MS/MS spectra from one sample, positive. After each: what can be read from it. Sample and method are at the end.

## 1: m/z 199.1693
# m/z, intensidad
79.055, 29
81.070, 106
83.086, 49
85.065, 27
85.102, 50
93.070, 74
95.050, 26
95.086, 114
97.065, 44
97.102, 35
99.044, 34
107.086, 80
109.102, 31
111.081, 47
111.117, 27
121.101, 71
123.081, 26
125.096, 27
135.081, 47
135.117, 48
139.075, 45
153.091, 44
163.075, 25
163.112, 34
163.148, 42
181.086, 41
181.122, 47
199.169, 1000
Fragments: 107.086 C8H11+, 95.086 C7H11+, 93.070 C7H9+, 81.070 C6H9+. C12H23O2+; most likely C12H22O2 as [M+H]+. No structure assigned. Eluted at 10.0 min.
Possible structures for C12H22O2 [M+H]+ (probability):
9-Decenyl acetate, C=CCCCCCCCCOC(C)=O (6%)
Allyl nonanoate, C=CCOC(=O)CCCCCCCC (5%)
none of these (89%)

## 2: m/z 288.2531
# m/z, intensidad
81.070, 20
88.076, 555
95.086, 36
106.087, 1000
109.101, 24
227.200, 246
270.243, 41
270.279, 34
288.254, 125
[M+H]+, C16H33NO3, CCCCCCCCCCCC(=O)N(CCO)CCO, Lauryl diethanolamide [level 2] Chain, branch and double-bond positions are not determined. Belongs to Lipids and lipid-like molecules > Fatty Acyls. Eluted at 9.6 min.

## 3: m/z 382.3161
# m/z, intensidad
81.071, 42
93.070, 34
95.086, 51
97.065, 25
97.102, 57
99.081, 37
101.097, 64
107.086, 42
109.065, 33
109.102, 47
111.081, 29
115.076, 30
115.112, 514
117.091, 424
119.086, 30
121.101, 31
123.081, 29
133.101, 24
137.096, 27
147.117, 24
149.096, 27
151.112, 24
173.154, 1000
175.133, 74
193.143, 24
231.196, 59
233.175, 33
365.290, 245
C19H44NO6+; most likely C19H40O6 as [M+NH4]+. No structure assigned. Class: Organooxygen compounds. Eluted at 9.7 min.
Possible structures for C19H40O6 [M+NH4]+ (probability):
5,8,11,14-tetramethyl-4,7,10,13,16-pentaoxaicosan-2-ol, CCCCOCC(C)OCC(C)OCC(C)OCC(C)OCC(C)O (47%)
CCCCOC(C)COC(C)COC(C)COC(C)COC(C)CO (11%)
CC(C)COC(C)COC(C)COC(C)COC(C)COC(C)CO (9%)
none of these (33%)

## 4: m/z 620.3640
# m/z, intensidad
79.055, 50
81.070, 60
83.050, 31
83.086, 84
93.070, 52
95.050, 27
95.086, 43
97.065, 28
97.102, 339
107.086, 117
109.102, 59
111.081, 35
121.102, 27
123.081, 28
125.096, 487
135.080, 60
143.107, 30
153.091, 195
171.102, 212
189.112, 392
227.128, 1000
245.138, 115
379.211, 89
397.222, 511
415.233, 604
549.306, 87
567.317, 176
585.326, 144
Best ion formula, uncertain: C30H54NO12+. Eluted at 9.6 min.

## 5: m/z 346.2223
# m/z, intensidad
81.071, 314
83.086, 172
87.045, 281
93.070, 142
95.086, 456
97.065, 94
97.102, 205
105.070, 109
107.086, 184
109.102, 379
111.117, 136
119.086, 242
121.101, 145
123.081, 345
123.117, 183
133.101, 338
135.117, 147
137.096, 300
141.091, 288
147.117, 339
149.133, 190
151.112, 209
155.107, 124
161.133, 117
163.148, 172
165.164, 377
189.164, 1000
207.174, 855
Composition C17H32NO6+; not identified further. Eluted at 9.8 min.

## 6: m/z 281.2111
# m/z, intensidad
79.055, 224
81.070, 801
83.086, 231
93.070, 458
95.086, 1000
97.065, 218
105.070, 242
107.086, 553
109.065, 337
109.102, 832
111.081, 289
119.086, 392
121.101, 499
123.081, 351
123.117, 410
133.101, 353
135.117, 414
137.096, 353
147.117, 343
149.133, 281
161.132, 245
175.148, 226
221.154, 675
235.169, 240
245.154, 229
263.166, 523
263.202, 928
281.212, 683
Level 3: related to the [M+H-H2O]+ ion of 5-hydroxyculmorin, CC1(C)C(O)CCC2(C)C3C(O)CC2(C)C(O)C31, with +C2H4O (+44.0262 Da). That gives C17H29O3+. Treat the relationship as a lead only. Eluted at 9.6 min.

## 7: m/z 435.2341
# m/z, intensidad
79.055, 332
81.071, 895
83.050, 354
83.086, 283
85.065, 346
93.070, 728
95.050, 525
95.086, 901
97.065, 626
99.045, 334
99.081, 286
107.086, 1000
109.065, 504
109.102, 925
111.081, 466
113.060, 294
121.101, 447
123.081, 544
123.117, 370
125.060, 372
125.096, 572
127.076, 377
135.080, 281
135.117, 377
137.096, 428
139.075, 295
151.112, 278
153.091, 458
Best ion formula, uncertain: C22H36NaO7+. This ion alone may not settle the call. Eluted at 9.8 min.

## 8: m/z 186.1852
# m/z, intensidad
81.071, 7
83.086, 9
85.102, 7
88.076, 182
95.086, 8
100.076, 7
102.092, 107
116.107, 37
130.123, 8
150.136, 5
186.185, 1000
Main product ions: 116.107 C6H14NO+, 102.092 C5H12NO+, 88.076 C4H10NO+. C11H24NO+; most likely C11H23NO as [M+H]+. No structure assigned. Eluted at 9.7 min.
Possible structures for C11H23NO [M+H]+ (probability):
undecanamide, CCCCCCCCCCC(N)=O (49%)
none of these (51%)

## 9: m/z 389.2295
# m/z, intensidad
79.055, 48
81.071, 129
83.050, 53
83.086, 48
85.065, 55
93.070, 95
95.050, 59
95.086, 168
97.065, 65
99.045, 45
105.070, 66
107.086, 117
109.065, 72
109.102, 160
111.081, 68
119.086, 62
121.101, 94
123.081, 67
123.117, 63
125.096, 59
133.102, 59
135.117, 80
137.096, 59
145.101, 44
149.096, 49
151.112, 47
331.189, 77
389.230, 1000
Fragment formulas: 109.102 C8H13+, 95.086 C7H11+, 81.071 C6H9+. C21H34NaO5+; most likely C21H34O5 as [M+Na]+. No structure assigned. Eluted at 10.0 min.

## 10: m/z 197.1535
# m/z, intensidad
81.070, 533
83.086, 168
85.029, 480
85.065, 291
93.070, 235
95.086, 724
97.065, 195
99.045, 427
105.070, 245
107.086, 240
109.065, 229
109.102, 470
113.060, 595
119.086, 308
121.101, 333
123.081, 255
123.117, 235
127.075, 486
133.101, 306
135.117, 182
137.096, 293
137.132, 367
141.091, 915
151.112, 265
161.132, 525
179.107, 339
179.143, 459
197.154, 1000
Assigned ions: 141.091 C8H13O2+, 95.086 C7H11+. Composition C12H21O2+; not identified further. Eluted at 9.7 min.

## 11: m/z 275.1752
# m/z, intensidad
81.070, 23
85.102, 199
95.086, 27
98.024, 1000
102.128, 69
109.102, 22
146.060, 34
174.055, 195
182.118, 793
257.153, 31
C16H23N2O2+; most likely C16H22N2O2 as [M+H]+. No structure assigned. Class: Benzene and substituted derivatives. Eluted at 9.6 min.

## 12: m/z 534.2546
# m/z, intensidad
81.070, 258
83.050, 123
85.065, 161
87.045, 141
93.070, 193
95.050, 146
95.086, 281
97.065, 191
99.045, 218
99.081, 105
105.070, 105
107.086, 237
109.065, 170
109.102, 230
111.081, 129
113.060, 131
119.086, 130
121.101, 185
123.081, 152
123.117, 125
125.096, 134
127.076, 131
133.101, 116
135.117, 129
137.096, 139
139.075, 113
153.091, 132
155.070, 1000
Fragment formulas: 155.070 C8H11O3+, 107.086 C8H11+, 95.086 C7H11+, 81.070 C6H9+. C24H40NO12+; most likely C24H36O12 as [M+NH4]+. No structure assigned. Eluted at 9.8 min.
Possible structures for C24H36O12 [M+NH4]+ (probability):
CC1CC(=O)OC(C)CC(=O)OC(C)CC(=O)OC(C)CC(=O)OC(C)CC(=O)OC(C)CC(=O)O1 (26%)
none of these (74%)

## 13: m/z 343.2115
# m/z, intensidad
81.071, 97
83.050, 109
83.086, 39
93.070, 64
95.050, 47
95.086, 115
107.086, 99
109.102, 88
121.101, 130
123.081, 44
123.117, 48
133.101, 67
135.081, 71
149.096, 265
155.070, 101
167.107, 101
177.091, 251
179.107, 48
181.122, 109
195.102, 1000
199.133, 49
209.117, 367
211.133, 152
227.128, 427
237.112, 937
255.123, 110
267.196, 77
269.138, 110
C18H31O6+; most likely C18H30O6 as [M+H]+. No structure assigned. Eluted at 10.0 min.

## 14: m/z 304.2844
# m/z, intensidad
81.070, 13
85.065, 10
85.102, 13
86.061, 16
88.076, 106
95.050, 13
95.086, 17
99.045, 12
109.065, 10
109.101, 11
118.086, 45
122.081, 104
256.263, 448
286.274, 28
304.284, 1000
Fragment formulas: 256.263 C16H34NO+, 88.076 C4H10NO+. Composition C17H38NO3+; not identified further. Eluted at 9.6 min.

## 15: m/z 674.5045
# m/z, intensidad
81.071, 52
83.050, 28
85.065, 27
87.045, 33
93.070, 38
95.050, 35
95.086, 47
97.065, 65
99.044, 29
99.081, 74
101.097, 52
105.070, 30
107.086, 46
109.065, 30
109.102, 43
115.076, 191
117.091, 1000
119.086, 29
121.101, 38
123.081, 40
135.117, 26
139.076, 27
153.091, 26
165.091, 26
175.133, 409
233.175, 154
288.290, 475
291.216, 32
Composition C33H72NO12+; not identified further. Class: Organooxygen compounds. Eluted at 9.5 min.

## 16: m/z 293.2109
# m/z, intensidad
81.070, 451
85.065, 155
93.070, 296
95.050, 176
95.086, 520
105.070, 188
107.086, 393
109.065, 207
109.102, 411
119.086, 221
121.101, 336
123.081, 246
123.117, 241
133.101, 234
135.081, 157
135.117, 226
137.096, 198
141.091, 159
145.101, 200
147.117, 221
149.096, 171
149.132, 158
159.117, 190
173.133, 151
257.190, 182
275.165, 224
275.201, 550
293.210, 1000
Fragment formulas: 275.201 C18H27O2+, 95.086 C7H11+. Composition C18H29O3+; not identified further. Eluted at 9.7 min.

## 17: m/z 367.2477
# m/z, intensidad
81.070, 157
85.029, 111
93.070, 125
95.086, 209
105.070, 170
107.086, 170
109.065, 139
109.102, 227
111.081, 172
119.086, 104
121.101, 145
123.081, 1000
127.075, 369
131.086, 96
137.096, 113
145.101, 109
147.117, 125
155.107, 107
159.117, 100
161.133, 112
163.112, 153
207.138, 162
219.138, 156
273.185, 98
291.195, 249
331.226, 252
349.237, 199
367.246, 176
Composition C21H35O5+; not identified further. Eluted at 9.9 min.

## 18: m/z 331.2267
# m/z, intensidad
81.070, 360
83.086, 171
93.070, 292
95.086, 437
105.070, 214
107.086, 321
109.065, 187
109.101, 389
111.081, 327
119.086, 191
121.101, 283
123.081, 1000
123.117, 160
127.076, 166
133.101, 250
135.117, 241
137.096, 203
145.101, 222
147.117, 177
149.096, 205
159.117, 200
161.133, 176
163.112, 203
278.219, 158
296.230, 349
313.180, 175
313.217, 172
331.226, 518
Composition C21H31O3+; not identified further. Possibly an in-source product of scan 17. Eluted at 9.9 min.

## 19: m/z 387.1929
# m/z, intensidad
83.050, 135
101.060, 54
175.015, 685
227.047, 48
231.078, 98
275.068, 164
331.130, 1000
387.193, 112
Composition C21H32KO4+; not identified further. This ion alone may not settle the call. Eluted at 9.5 min.

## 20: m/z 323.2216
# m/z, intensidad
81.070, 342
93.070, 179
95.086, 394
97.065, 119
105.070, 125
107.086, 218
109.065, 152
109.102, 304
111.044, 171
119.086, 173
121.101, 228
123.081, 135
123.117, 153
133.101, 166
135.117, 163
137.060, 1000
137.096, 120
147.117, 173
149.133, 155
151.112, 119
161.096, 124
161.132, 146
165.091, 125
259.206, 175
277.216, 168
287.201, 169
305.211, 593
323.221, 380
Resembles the [M+H]+ spectrum of 6-Oxocativic acid (CC1=CC(=O)C2C(C)(C)CCCC2(C)C1CCC(C)CC(=O)O, m/z 321.2424); the precursor differs by +O -CH2. So [M+H]+ of C19H30O4. The formula is firmer than the structure. Eluted at 9.8 min.

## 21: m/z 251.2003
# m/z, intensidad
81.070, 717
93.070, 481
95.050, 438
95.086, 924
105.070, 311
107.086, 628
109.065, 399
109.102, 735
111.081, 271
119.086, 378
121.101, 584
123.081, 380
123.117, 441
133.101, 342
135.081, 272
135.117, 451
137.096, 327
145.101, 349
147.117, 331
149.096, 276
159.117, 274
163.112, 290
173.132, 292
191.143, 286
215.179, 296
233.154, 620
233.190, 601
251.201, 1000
Peaks explained: 109.102 C8H13+, 107.086 C8H11+, 95.086 C7H11+, 81.070 C6H9+. Composition C16H27O2+; not identified further. Eluted at 10.2 min.

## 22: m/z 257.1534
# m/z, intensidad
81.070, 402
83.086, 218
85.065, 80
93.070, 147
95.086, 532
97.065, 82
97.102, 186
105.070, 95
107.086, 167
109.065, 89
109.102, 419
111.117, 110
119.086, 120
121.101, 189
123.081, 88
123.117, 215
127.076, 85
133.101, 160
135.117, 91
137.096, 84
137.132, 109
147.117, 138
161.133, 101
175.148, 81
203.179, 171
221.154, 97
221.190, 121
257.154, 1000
Composition C17H21O2+; not identified further. Eluted at 9.9 min.

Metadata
Species named by the depositors: Lingulodinium
Mass spectrometer: Q Exactive
This injection: method: positive mode; setting: coastal pier, red tide bloom; material: sea spray aerosol (PPL extracted)
Title: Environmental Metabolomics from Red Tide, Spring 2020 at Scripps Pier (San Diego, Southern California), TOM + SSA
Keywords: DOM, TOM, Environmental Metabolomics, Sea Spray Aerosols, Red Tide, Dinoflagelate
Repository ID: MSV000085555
